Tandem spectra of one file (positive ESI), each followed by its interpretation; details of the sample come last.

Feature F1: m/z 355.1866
86.0966;8% C5H12N+
97.0286;9% C5H5O2+
97.0648;3%
99.0439;3%
109.0285;2%
139.0867;10% C7H11N2O+
150.0547;3%
152.0704;3% C8H10NO2+
164.1068;3% C10H14NO+
166.1232;7% C10H16NO+
167.0818;9% C8H11N2O2+
181.1332;2%
194.1177;39% C11H16NO2+
209.1284;3%
211.1443;73% C11H19N2O2+
212.1283;42% C11H18NO3+
221.1286;7% C12H17N2O2+
223.1444;9% C12H19N2O2+
235.1067;3%
282.1308;3%
291.1696;3% C16H23N2O3+
293.1465;2%
307.1644;4% C16H23N2O4+
309.1804;58% C16H25N2O4+
311.1559;3%
319.1652;66% C17H23N2O4+
337.1744;12%
355.1855;100% C17H27N2O6+ (precursor)
Ion C17H27N2O6+, likely [M+H]+ of C17H26N2O6; structure open. Confidence 0.84. Retention 2.2 min.
Ranked candidates for C17H26N2O6 [M+H]+: 27% CC(C)CC1C(=O)N2CCCC2C2(O)OC(C(=O)O)(C(C)C)C(=O)N12; 73% none of these

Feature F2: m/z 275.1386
84.0809;2%
96.0809;2%
98.0966;4% C6H12N+
124.0757;2%
130.0653;10% C9H8N+
130.0863;13% C6H12NO2+
132.0443;3%
142.0864;7% C7H12NO2+
146.0601;2%
158.0603;46% C10H8NO+
160.0759;11% C10H10NO+
170.0603;2%
175.0868;10% C10H11N2O+
176.0704;2%
186.0555;2%
204.0659;4% C11H10NO3+
212.1072;3% C14H14NO+
229.1337;76% C14H17N2O+
231.1501;2%
275.1388;100% C15H19N2O3+ (precursor)
Ion C15H19N2O3+, likely [M+H]+ of C15H18N2O3; structure open. Class: Carboxylic acids and derivatives. Confidence 0.86. Retention 2.2 min.
Ranked candidates for C15H18N2O3 [M+H]+: 16% CC(C)C1NC(C(=O)O)CC12C(=O)Nc1ccccc12 (in silico); 84% none of these

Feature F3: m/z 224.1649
103.0392;2%
113.9637;4%
118.0652;6% C8H8N+
120.0809;6% C8H10N+
132.0807;3%
133.0891;2%
146.0966;4% C10H12N+
147.1042;4%
148.1122;47% C10H14N+
155.9752;3%
159.9697;2%
165.1146;4%
173.1200;3%
188.1436;23% C13H18N+
200.9724;3%
206.1542;97% C13H20NO+
224.1648;100% C13H22NO2+ (precursor)
Ion C13H22NO2+, likely [M+H]+ of C13H21NO2; structure open. Class: Benzene and substituted derivatives. Confidence 0.99. Retention 2.2 min.
Ranked candidates for C13H21NO2 [M+H]+: 34% 1-[N-(2-hydroxypropyl)-4-methylanilino]propan-2-ol, Cc1ccc(N(CC(C)O)CC(C)O)cc1; 15% 1-[N-(2-hydroxypropyl)-3-methylanilino]propan-2-ol, Cc1cccc(N(CC(C)O)CC(C)O)c1; 6% 1-[N-(2-hydroxypropyl)-2-methylanilino]propan-2-ol, Cc1ccccc1N(CC(C)O)CC(C)O; 45% none of these

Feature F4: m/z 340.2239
84.0810;36% C5H10N+
86.0966;34% C5H12N+
88.9526;3%
98.0965;26% C6H12N+
100.0759;3%
130.0862;2%
140.1435;2%
141.1024;9% C7H13N2O+
151.0756;2%
153.1389;19% C9H17N2+
167.1545;100% C10H19N2+
181.1338;14% C10H17N2O+
187.1077;17% C8H15N2O3+
195.1492;53% C11H19N2O+
196.1332;2%
197.1653;7% C11H21N2O+
209.1286;19% C11H17N2O2+
223.1444;77% C12H19N2O2+
225.1610;2%
241.1548;3%
243.1703;39% C12H23N2O3+
317.0977;6%
317.1307;3%
340.2234;55% C17H30N3O4+ (precursor)
Ion C17H30N3O4+, likely [M+H]+ of C17H29N3O4; structure open. Confidence 0.88. Retention 2.2 min.

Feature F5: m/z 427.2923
86.0966;11% C5H12N+
114.0915;7% C6H12NO+
185.1652;11% C10H21N2O+
215.1394;100% C10H19N2O3+
229.1541;2%
307.1637;5%
Ion C21H39N4O5+, likely [M+H]+ of C21H38N4O5; structure open. Class: Polypeptides. Confidence 0.98. Retention 2.2 min.
Ranked candidates for C21H38N4O5 [M+H]+: 30% CC(C)CC(NC(=O)C(N)C(C)C)C(=O)N1CCCC1C(=O)NC(C(=O)O)C(C)C; 6% CCC(C)C(NC(=O)C(N)C(C)C)C(=O)N1CCCC1C(=O)NC(C(=O)O)C(C)C (in silico); 3% CC(C)CC(N)C(=O)NC(C(=O)N1CCCC1C(=O)NC(C(=O)O)C(C)C)C(C)C (in silico); 3% CCC(C)C(N)C(=O)NC(C(=O)N1CCCC1C(=O)NC(C(=O)O)C(C)C)C(C)C (in silico); 58% none of these

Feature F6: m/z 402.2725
86.0966;22%
87.0442;8% C4H7O2+
87.0997;4%
89.0598;100% C4H9O2+
130.0653;3%
131.0707;3%
133.0860;72% C6H13O3+
171.1125;3%
171.1494;7%
172.1526;7%
175.1082;3%
177.1124;22% C8H17O4+
186.1673;3%
199.1445;4%
200.1473;3%
200.1832;3%
203.1386;2%
221.1386;2%
227.1765;4%
228.1790;8%
271.1840;3%
287.1133;8%
292.2002;4%
333.1109;4%
351.1226;3%
357.1921;3%
384.1924;3%
385.2437;21% C17H37O9+
Composition C17H40NO9+; not identified further. Class: Organooxygen compounds. Confidence 0.99. Retention 2.2 min.

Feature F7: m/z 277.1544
84.0447;2%
84.0810;2% C5H10N+
86.0966;45% C5H12N+
107.0493;21% C7H7O+
114.0915;6% C6H12NO+
119.0491;2% C8H7O+
120.0808;14%
121.0652;2% C8H9O+
126.0551;3%
126.0914;2% C7H12NO+
130.0656;3%
130.0864;26%
136.0759;100% C8H10NO+
157.0762;7%
166.0862;3%
171.1130;11% C8H15N2O2+
175.0869;8%
177.9991;3%
203.0819;3%
204.1386;32% C13H18NO+
221.0928;4%
231.0880;2%
232.0432;3%
232.1330;6% C14H18NO2+
235.1689;4%
249.1600;24% C14H21N2O2+
277.1543;60% C15H21N2O3+ (precursor)
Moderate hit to Cyclo(Tyr-Leu), CC(C)CC1NC(=O)C(Cc2ccc(O)cc2)NC1=O; C15H20N2O3 as [M+H]+. The formula is firmer than the structure. Retention 2.2 min.

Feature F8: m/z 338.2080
84.0810;25% C5H10N+
86.0964;5% C5H12N+
98.0965;37% C6H12N+
128.0707;27% C6H10NO2+
167.1545;100% C10H19N2+
195.1493;57% C11H19N2O+
223.1444;75% C12H19N2O2+
225.1219;8%
241.1544;10% C12H21N2O3+
338.2065;38% C17H28N3O4+ (precursor)
Ion C17H28N3O4+, likely [M+H]+ of C17H27N3O4; structure open. Class: Carboxylic acids and derivatives. Confidence 0.96. Retention 2.3 min.

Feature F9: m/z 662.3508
86.0966;65% C5H12N+
120.0172;6%
120.0810;42% C8H10N+
127.0867;14% C6H11N2O+
154.0299;6%
155.0815;31% C7H11N2O2+
171.1132;35% C8H15N2O2+
173.0923;27% C7H13N2O3+
181.0968;11% C9H13N2O2+
191.1025;29% C7H15N2O4+
199.1072;42% C9H15N2O3+
212.1021;7%
233.1641;28%
256.1286;7% C11H18N3O4+
261.1596;9% C15H21N2O2+
262.7269;6%
270.1447;26% C12H20N3O4+
288.1552;100% C12H22N3O5+
295.1398;11%
313.1502;28%
327.1646;11% C13H27O9+
345.1764;25% C14H25N4O6+
384.1880;31% C16H26N5O6+
402.1986;32% C16H28N5O7+
555.2938;10% C28H39N6O6+
644.3413;10% C31H46N7O8+
644.5980;8%
662.3510;68% C31H48N7O9+ (precursor)
Ion C31H48N7O9+, likely [M+H]+ of C31H47N7O9; structure open. Confidence 0.98. Retention 2.3 min.

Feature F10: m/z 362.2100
86.0967;14% C5H12N+
104.0530;16%
120.0808;33% C8H10N+
155.1190;4% C8H15N2O+
169.1337;11% C9H17N2O+
172.1157;16%
197.1298;5%
203.1221;3%
215.1393;100% C10H19N2O3+
217.1361;49%
231.1710;5% C11H23N2O3+
245.1299;28% C14H17N2O2+
263.1406;7% C14H19N2O3+
362.2077;30% C19H28N3O4+ (precursor)
Ion C19H28N3O4+, likely [M+H]+ of C19H27N3O4; structure open. Confidence 0.93. Retention 2.3 min.
Ranked candidates for C19H27N3O4 [M+H]+: 49% Val-Pro-Phe, CC(C)C(N)C(=O)N1CCCC1C(=O)NC(Cc1ccccc1)C(=O)O; 4% Val-Phe-Pro, CC(C)C(N)C(=O)NC(Cc1ccccc1)C(=O)N1CCCC1C(=O)O; 4% Phe-Pro-Val, CC(C)C(NC(=O)C1CCCN1C(=O)C(N)Cc1ccccc1)C(=O)O; 43% none of these

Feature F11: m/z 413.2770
84.0810;13% C5H10N+
86.0967;16% C5H12N+
96.0806;3%
98.0965;6% C6H12N+
126.0915;50% C7H12NO+
126.1277;9% C8H16N+
138.0912;7% C8H12NO+
140.1438;13% C9H18N+
141.1022;3%
155.1181;18% C8H15N2O+
157.1337;5% C8H17N2O+
183.1491;8% C10H19N2O+
185.1288;3%
195.1481;2%
197.1652;20% C11H21N2O+
209.1647;6% C12H21N2O+
225.1599;16% C12H21N2O2+
229.1550;100% C11H21N2O3+
239.2121;9% C14H27N2O+
254.1863;66% C13H24N3O2+
267.2064;6% C15H27N2O2+
282.0973;2%
282.1808;29% C14H24N3O3+
300.1921;5% C14H26N3O4+
324.2275;3%
413.2732;14% C20H37N4O5+ (precursor)
Ion C20H37N4O5+, likely [M+H]+ of C20H36N4O5; structure open. Confidence 0.94. Retention 2.3 min.

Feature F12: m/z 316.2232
86.0966;89% C5H12N+
132.1020;8% C6H14NO2+
157.1337;100% C8H17N2O+
185.1285;36% C9H17N2O2+
245.1860;6% C12H25N2O3+
Ion C15H30N3O4+, likely [M+H]+ of C15H29N3O4; structure open. Confidence 0.99. Retention 2.3 min.
Ranked candidates for C15H29N3O4 [M+H]+: 8% Ala-Ile-Ile, CCC(C)C(NC(=O)C(NC(=O)C(C)N)C(C)CC)C(=O)O; 6% Ala-Ile-Leu, CCC(C)C(NC(=O)C(C)N)C(=O)NC(CC(C)C)C(=O)O; 5% Ala-Leu-Ile, CCC(C)C(NC(=O)C(CC(C)C)NC(=O)C(C)N)C(=O)O; 3% Ala-Leu-Leu, CC(C)CC(NC(=O)C(CC(C)C)NC(=O)C(C)N)C(=O)O; 78% none of these

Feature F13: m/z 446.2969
87.0443;10% C4H7O2+
89.0598;100% C4H9O2+
131.0703;4% C6H11O3+
133.0860;79% C6H13O3+
177.1124;24% C8H17O4+
191.1276;3%
221.1383;4% C10H21O5+
283.1738;3%
429.2696;15% C19H41O10+
Ion C19H44NO10+, likely [M+NH4]+ of C19H40O10; structure open. Class: Organooxygen compounds. Confidence 0.99. Retention 2.3 min.
Ranked candidates for C19H40O10 [M+NH4]+: 27% CC(O)COCCOCCOCCOCCOCCOCCOCCOCCO; 9% CC(CO)OCCOCCOCCOCCOCCOCCOCCOCCO (in silico); 7% nonaethylene glycol monomethyl ether, COCCOCCOCCOCCOCCOCCOCCOCCOCCO; 4% OCCCOCCOCCOCCOCCOCCOCCOCCOCCO (in silico); 53% none of these

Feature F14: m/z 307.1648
86.0967;29% C5H12N+
114.0915;100% C6H12NO+
120.0809;5% C8H10N+
140.1436;4% C9H18N+
146.0605;2%
162.0909;7% C10H12NO+
166.0867;5% C9H12NO2+
208.0971;18% C11H14NO3+
261.1596;5% C15H21N2O2+
277.1165;4%
307.1638;21% C16H23N2O4+ (precursor)
Ion C16H23N2O4+, likely [M+H]+ of C16H22N2O4; structure open. Class: Carboxylic acids and derivatives. Confidence 0.98. Retention 2.3 min.
Ranked candidates for C16H22N2O4 [M+H]+: 7% Acetyl-valyl-phenylalanine, CC(=O)NC(C(=O)NC(Cc1ccccc1)C(=O)O)C(C)C; 6% acetyl-phenylalanylvaline, CC(=O)NC(Cc1ccccc1)C(=O)NC(C(=O)O)C(C)C; 87% none of these

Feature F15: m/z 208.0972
84.9599;22%
102.9704;3%
120.0809;100% C8H10N+ phenylalanine immonium
125.9864;4%
143.9971;7%
149.0599;5% C9H9O2+ (piece *C(Cc1ccccc1)C(=O)O)
162.0915;14% C10H12NO+
166.0865;30% C9H12NO2+
184.9694;2%
208.0975;2% C11H14NO3+ (precursor)
[M+H]+ of N-acetylphenylalanine (C11H13NO3); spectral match. CC(O)=NC(Cc1ccccc1)C(=O)O Co-elutes with F14, which gives this ion as a fragment: possibly formed in the source. Retention 2.4 min.

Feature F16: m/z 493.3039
86.0966;100% C5H12N+
120.0806;3%
171.1494;49% C9H19N2O+
182.0813;11% C9H12NO3+
185.1644;4% C10H21N2O+
199.1443;57% C10H19N2O2+
213.1620;3%
267.2061;2%
295.1646;48% C15H23N2O4+
312.2273;8% C16H30N3O3+
395.1986;2%
Ion C25H41N4O6+, likely [M+H]+ of C25H40N4O6; structure open. Class: Polypeptides. Confidence 0.97. Retention 2.4 min.
Ranked candidates for C25H40N4O6 [M+H]+: 13% CCC(C)C(NC(=O)C(NC(=O)C(N)C(C)C)C(C)C)C(=O)NC(Cc1ccc(O)cc1)C(=O)O (in silico); 4% CC(C)CC(NC(=O)C(NC(=O)C(N)C(C)C)C(C)C)C(=O)NC(Cc1ccc(O)cc1)C(=O)O (in silico); 83% none of these

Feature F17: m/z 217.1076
83.0493;14% C5H7O+
83.0857;2%
85.0649;3%
89.0234;2%
89.0598;11% C4H9O2+
101.0598;14% C5H9O2+
111.0441;63% C6H7O2+
127.0754;4% C7H11O2+
129.0547;19% C6H9O3+
147.0652;2%
155.0704;100% C8H11O3+
173.0810;97% C8H13O4+
199.0965;12% C10H15O4+
217.1074;82% C10H17O5+ (precursor)
Composition C10H17O5+; not identified further. Confidence 0.99. Retention 2.4 min.

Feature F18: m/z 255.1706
97.0649;4% C6H9O+
100.0756;3%
111.0441;3%
112.1122;8% C7H14N+
128.0707;7% C6H10NO2+
130.1227;100% C7H16NO+
140.1071;9% C8H14NO+
166.1100;5%
166.1229;11% C10H16NO+
194.1179;2%
209.1650;17% C12H21N2O+
227.1756;5% C12H23N2O2+
237.1598;41% C13H21N2O2+
255.1705;90% C13H23N2O3+ (precursor)
Ion C13H23N2O3+, likely [M+H]+ of C13H22N2O3; structure open. Class: Carboxylic acids and derivatives. Confidence 0.77. Retention 2.4 min.

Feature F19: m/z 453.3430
86.0968;2%
89.8689;2%
94.8901;1%
96.0809;11% C6H10N+
113.1073;6% C6H13N2+
114.0916;23% C6H12NO+
120.0811;2%
140.0682;2%
141.1020;2%
144.1401;2%
173.1284;2%
194.2047;2%
209.1652;27% C12H21N2O+
213.1236;11% C10H17N2O3+
226.1920;7% C12H24N3O+
227.1767;2%
228.1595;9% C12H22NO3+
298.1380;2%
308.1634;2%
322.2490;29% C18H32N3O2+
340.2578;6%
363.1571;2%
435.3333;64% C24H43N4O3+
453.3441;100% C24H45N4O4+ (precursor)
Composition C24H45N4O4+; not identified further. Class: Lactams. Confidence 0.99. Retention 2.4 min.

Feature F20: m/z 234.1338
83.0492;3%
89.0599;4% C4H9O2+
101.0597;3%
111.0441;16% C6H7O2+
112.0758;4%
129.0546;6% C6H9O3+
149.1075;10%
155.0703;28% C8H11O3+
173.0809;43% C8H13O4+
199.0963;6% C10H15O4+
217.1073;100% C10H17O5+
Composition C10H20NO5+; not identified further. Confidence 1.00. Retention 2.4 min.

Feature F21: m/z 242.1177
86.0967;2%
101.0598;4%
111.0441;3%
114.0914;13%
129.0546;2%
130.0653;9% C9H8N+
154.0653;4%
167.0730;19% C12H9N+•
168.0809;54% C12H10N+
169.0889;4%
178.1229;2%
180.0813;3%
181.0887;7%
182.0966;86% C13H12N+
183.1040;3%
196.0747;2%
196.1121;100% C14H14N+
198.1281;5% C14H16N+
200.0704;3%
200.1072;7% C13H14NO+
206.1180;2%
213.0786;3%
224.1077;19% C15H14NO+
224.1285;4%
242.1177;83% C15H16NO2+ (precursor)
Composition C15H16NO2+; not identified further. Confidence 0.99. Retention 2.4 min.

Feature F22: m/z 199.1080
85.0398;30% C3H5N2O+
86.0966;2%
97.0398;22% C4H5N2O+
100.0760;2%
106.9920;8%
111.0554;10% C5H7N2O+
111.1168;5% C8H15+
121.1013;2%
125.0026;12%
153.1024;100% C8H13N2O+
158.0030;10%
176.0134;4%
181.0979;2%
199.1078;13% C9H15N2O3+ (precursor)
Ion C9H15N2O3+, likely [M+H]+ of C9H14N2O3; structure open. Confidence 0.95. Retention 2.4 min.
Ranked candidates for C9H14N2O3 [M+H]+: 25% 2-[(2-isocyanoacetyl)amino]-4-methylpentanoic acid, [C-]#[N+]CC(=O)NC(CC(C)C)C(=O)O; 7% 4-methyl-2-(2-oxo-1H-imidazol-3-yl)pentanoic acid, CC(C)CC(C(=O)O)n1cc[nH]c1=O; 68% none of these

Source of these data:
Sample origin: Amycolatopsis
Mass spectrometer: Q-Exactive
Study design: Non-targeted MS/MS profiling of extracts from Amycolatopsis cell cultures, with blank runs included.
Preparation in this study: Cell culture extracts analysed by LC-MS/MS on a Q-Exactive instrument.
Method: Q-Exactive LC-MS/MS
Material: cell culture extract
Title: Amycolatopsis Extracts
Keywords: Amycolatopsis, LC-MS/MS, extracts
